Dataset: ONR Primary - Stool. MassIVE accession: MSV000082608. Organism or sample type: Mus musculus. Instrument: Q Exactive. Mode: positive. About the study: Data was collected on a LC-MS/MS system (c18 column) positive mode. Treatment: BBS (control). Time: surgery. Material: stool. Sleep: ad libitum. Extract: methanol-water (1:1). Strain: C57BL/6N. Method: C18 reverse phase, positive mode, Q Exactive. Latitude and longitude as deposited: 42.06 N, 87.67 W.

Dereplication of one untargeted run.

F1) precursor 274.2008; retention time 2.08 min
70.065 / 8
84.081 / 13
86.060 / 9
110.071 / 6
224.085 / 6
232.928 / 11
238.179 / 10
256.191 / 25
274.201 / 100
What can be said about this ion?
Composition C14H28NO4+; not identified further. Another ion of the same compound would help confirm this.

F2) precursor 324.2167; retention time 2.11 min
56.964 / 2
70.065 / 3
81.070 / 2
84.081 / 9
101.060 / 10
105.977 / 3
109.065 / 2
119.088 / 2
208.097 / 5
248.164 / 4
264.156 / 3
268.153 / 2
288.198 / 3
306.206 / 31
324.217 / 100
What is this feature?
Composition C18H30NO4+; not identified further.

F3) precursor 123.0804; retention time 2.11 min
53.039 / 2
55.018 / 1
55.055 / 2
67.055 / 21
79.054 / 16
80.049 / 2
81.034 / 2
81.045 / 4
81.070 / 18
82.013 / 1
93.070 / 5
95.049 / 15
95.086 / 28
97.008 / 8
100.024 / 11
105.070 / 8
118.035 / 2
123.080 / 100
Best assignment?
Assigned ions: 95.086 C7H11+, 67.055 C5H7+. Composition C8H11O+; not identified further.
